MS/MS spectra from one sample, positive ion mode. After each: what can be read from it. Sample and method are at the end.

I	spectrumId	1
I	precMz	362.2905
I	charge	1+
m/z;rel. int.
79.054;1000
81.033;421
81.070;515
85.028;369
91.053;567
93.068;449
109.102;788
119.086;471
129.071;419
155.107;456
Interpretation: The ion is C19H40NO5+. Eluted at 183 s.
Assigned peaks: 79.054: C6H7+; 81.033: C5H5O+; 81.070: C6H9+; 85.028: C4H5O2+; 91.053: C7H7+; 109.102: C8H13+; 119.086: C9H11+; 129.071: C10H9+; 155.107: C9H15O2+

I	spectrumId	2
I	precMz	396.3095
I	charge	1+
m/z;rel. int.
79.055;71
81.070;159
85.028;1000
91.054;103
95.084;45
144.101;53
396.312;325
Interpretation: The ion is C23H42NO4+. Eluted at 191 s.
Assigned peaks: 79.055: C6H7+; 81.070: C6H9+; 85.028: C4H5O2+; 91.054: C7H7+; 95.084: C7H11+; 144.101: C7H14NO2+; 396.312: precursor

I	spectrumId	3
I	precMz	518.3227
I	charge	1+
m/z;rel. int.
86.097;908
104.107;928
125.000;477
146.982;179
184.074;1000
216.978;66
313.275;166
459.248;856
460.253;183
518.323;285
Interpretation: The ion is C24H50NNaO7P+. Eluted at 204 s.
Assigned peaks: 86.097: C5H12N+; 104.107: C5H14NO+; 146.982: C2H5NaO4P+; 313.275: C19H37O3+; 459.248: C21H41NaO7P+ (loss of C3H9N); 518.323: precursor

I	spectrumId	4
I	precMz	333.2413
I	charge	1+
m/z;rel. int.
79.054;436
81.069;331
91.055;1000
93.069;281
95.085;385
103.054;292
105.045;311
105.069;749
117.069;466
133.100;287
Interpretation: The ion is C21H33O3+. Eluted at 223 s.
Assigned peaks: 79.054: C6H7+; 81.069: C6H9+; 91.055: C7H7+; 93.069: C7H9+; 95.085: C7H11+; 103.054: C8H7+; 105.069: C8H9+; 117.069: C9H9+; 133.100: C10H13+

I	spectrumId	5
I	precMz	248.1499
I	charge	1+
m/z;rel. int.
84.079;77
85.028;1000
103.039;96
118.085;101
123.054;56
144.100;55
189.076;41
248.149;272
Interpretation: The ion is C11H22NO5+. Likely class: Fatty Acyls. Eluted at 25 s.
Assigned peaks: 84.079: C5H10N+ (loss of C6H12O5); 85.028: C4H5O2+ (loss of C7H17NO3); 103.039: C4H7O3+ (loss of C7H15NO2); 189.076: C8H13O5+ (loss of C3H9N); 248.149: precursor

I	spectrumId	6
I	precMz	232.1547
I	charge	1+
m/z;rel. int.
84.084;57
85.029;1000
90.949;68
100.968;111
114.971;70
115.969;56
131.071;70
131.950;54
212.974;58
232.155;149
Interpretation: The ion is C11H22NO4+. Eluted at 63 s.
Assigned peaks: 85.029: C4H5O2+ (loss of C7H17NO2); 131.071: C6H11O3+ (loss of C5H11NO); 232.155: precursor

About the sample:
Organism: Mus musculus
Instrument: maXis
Material: heart tissue
Health: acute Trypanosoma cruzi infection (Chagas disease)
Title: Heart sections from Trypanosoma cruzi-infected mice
